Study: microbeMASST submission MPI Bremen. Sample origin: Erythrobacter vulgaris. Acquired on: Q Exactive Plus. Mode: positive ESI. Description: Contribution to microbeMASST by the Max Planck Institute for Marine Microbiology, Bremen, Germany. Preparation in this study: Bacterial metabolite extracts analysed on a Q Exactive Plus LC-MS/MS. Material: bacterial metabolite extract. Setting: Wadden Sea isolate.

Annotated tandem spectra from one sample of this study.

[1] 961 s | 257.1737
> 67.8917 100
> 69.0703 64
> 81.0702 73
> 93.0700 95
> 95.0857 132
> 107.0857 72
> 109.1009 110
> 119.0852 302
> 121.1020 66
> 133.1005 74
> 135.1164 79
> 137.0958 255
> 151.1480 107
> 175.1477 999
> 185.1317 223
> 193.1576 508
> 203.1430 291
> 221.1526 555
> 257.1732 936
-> Ion formula C14H25O4+; adduct and structure open. Likely class: Fatty Acyls. Confidence 1.00.

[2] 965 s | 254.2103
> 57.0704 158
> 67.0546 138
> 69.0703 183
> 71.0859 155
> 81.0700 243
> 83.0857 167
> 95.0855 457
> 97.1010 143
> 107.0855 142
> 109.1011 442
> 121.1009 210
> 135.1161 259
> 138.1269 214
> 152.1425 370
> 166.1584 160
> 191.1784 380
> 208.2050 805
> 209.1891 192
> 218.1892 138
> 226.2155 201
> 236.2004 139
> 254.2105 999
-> Ion formula C15H28NO2+; adduct and structure open. Confidence 0.99.

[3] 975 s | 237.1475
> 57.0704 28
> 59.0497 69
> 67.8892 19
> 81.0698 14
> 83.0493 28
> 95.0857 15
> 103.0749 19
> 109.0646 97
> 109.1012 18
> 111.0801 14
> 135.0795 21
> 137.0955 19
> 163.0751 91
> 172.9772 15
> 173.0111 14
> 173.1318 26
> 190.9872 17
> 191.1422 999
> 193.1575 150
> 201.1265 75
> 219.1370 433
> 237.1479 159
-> C14H21O3+; most likely C14H20O3 as [M+H]+. No structure assigned. Confidence 0.97.

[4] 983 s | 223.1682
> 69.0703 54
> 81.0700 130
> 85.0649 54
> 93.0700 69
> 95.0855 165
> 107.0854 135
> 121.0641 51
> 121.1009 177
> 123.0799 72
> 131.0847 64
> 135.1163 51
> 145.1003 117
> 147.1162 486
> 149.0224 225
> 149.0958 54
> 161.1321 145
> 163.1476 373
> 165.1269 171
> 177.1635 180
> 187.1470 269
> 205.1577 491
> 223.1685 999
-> Ion formula C14H23O2+; adduct and structure open. Confidence 1.00.

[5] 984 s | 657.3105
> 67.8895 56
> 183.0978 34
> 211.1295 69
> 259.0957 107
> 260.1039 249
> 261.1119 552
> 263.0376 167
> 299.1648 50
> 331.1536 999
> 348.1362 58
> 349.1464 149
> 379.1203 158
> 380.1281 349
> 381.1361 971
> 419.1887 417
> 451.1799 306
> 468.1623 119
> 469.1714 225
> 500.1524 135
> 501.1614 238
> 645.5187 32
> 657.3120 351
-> Unassigned.

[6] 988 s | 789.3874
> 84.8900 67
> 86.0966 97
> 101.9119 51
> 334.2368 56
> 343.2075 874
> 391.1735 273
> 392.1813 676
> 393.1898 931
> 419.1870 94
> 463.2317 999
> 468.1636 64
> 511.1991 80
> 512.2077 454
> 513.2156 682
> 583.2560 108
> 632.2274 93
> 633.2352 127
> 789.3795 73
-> Unknown.

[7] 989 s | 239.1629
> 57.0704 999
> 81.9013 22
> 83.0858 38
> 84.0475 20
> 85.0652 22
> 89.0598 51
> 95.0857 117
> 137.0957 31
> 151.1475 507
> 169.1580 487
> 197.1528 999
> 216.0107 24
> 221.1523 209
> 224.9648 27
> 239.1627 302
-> Ion formula C14H23O3+; adduct and structure open. Confidence 1.00.

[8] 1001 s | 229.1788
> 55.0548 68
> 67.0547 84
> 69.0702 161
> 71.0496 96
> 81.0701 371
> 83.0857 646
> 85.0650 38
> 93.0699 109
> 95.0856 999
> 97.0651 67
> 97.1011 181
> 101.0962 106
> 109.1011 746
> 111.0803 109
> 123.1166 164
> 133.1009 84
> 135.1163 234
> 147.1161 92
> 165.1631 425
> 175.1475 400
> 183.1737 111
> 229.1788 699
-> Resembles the [M+H-H2O]+ spectrum of Dodecanedioic acid (O=C(O)CCCCCCCCCCC(=O)O, m/z 213.1485); the precursor differs by +CH4. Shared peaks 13, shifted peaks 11. That gives C13H25O3+. The link is tentative.

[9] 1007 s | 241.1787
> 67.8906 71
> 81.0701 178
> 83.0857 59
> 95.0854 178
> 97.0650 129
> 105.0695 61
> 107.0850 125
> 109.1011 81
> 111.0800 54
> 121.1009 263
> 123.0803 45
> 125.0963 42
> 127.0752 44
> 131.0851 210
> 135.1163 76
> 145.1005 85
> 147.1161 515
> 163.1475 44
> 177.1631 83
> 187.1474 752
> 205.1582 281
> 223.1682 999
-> Level 3: related to FA 18:2;O, with -C4H8 (-56.0626 Da). (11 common, 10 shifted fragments) That gives C14H24O3 ([M+H]+). Treat the relationship as a lead only.

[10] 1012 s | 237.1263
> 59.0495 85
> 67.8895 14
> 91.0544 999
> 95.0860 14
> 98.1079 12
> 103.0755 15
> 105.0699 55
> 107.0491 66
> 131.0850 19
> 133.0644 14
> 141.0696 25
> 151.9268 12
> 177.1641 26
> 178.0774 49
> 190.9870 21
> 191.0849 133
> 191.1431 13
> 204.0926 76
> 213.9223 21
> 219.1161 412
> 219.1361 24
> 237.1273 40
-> Ion formula C17H17O+; adduct and structure open. Confidence 1.00.

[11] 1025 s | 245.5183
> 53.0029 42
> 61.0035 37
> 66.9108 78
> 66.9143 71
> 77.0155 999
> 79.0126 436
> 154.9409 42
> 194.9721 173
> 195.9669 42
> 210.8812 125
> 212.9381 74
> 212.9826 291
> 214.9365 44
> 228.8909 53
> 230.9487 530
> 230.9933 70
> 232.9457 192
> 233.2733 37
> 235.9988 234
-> No confident match or formula.

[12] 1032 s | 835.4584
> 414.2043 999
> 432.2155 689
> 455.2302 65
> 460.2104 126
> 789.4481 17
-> Not annotated.

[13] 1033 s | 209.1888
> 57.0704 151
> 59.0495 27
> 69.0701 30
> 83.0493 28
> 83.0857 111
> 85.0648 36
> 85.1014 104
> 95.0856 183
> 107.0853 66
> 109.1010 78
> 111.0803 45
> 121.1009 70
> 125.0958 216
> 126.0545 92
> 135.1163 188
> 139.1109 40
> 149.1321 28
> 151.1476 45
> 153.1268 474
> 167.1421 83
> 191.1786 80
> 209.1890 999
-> Ion formula C14H25O+; adduct and structure open. Confidence 1.00.
Ranked candidates for C14H26O2 [M+H-H2O]+: 2,4,7,9-Tetramethyl-5-decyne-4,7-diol, CC(C)CC(C)(O)C#CC(C)(O)CC(C)C 0.30; none of these 0.70

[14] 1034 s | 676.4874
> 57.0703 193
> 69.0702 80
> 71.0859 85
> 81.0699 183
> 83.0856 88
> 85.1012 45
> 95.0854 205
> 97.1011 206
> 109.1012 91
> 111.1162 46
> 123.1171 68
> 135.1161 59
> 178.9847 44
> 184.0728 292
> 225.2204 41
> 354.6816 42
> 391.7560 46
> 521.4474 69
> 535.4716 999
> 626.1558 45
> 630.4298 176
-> Ion formula C36H71NO8P+; adduct and structure open. Likely class: Glycerophospholipids. Confidence 1.00.

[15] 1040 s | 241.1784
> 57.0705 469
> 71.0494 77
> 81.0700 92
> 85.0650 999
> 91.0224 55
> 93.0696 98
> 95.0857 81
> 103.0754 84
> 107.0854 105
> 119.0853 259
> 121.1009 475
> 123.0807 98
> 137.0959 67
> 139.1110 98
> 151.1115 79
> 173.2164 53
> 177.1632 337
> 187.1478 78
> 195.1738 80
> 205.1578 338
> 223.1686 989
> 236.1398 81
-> Ion formula C14H25O3+; adduct and structure open. Confidence 1.00.

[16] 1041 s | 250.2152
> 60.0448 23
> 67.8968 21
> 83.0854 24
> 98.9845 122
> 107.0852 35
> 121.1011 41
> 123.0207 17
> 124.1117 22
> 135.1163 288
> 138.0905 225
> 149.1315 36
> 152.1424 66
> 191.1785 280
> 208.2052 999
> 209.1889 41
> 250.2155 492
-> Ion formula C16H28NO+; adduct and structure open. Confidence 0.99.

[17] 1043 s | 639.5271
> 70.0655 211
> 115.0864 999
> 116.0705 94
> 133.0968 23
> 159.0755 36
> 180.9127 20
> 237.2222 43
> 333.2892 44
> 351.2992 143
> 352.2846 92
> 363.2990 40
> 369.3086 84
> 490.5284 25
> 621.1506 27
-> C37H71N2O6+; most likely C37H70N2O6 as [M+H]+. No structure assigned. Likely class: Carboxylic acids and derivatives. Confidence 0.90.

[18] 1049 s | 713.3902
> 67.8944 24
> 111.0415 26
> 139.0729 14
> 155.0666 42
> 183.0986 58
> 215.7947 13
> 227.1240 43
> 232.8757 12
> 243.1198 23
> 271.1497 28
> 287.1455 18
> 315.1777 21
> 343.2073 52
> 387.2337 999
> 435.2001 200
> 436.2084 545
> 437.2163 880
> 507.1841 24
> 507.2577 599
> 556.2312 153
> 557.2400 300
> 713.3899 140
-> No annotation.

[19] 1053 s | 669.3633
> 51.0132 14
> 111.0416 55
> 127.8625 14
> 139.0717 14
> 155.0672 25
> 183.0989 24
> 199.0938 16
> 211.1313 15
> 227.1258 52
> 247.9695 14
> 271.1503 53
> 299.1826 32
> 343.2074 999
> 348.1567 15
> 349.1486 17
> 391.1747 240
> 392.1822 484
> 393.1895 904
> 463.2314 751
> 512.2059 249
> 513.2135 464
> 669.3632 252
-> No annotation.

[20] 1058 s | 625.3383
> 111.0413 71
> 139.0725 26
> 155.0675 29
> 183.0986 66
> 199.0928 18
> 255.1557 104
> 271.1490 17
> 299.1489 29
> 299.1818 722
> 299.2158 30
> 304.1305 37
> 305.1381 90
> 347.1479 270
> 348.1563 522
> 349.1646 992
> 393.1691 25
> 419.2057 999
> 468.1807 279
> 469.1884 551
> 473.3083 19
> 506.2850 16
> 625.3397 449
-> Unknown.

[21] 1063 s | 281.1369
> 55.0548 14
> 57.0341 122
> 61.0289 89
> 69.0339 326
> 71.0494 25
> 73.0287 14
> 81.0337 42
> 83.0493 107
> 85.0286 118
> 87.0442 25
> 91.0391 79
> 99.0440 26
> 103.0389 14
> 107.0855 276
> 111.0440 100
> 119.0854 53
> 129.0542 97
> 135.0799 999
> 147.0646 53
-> Ion formula C15H21O5+; adduct and structure open. Confidence 1.00.
Ranked candidates for C15H22O6 [M+H-H2O]+: Cc1ccc(C2OC(CO)C(O)C(C(O)CO)O2)cc1C 0.27; Cc1ccc(C2OCC(O)C(C(O)C(O)CO)O2)cc1C 0.09; Cc1ccc(C2OCC(O)C(C(O)C(O)CO)O2)c(C)c1 0.07; none of these 0.57

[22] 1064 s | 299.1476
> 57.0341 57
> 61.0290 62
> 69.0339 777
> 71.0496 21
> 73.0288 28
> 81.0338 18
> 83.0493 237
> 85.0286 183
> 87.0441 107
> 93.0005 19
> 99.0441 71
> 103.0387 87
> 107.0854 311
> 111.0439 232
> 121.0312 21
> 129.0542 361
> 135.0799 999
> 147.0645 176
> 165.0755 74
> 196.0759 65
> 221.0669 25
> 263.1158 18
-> C15H23O6+; most likely C15H22O6 as [M+H]+. No structure assigned. Confidence 0.98.
Ranked candidates for C15H22O6 [M+H]+: Cc1ccc(C2OCC(O)C(C(O)C(O)CO)O2)cc1C 0.14; Cc1ccc(C2OC(CO)C(O)C(C(O)CO)O2)cc1C 0.11; Cc1ccc(C2OCC(O)C(C(O)C(O)CO)O2)c(C)c1 0.05; none of these 0.70

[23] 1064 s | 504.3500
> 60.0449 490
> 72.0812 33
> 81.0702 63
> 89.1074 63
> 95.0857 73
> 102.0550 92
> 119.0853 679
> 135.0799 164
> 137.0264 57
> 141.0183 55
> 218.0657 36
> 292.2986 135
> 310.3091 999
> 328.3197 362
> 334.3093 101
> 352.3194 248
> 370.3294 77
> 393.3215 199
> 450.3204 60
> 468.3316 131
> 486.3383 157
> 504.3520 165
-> The ion is best explained as C26H50NO8+.

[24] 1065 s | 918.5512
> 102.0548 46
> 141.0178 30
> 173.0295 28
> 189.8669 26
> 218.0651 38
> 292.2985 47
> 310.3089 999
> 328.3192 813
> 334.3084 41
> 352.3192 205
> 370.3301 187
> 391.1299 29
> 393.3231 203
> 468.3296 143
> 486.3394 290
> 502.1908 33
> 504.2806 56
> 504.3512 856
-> Not annotated.

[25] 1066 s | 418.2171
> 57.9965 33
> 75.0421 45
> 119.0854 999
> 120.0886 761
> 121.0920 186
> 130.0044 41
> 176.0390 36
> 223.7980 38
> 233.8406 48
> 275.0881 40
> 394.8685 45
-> No confident match or formula.
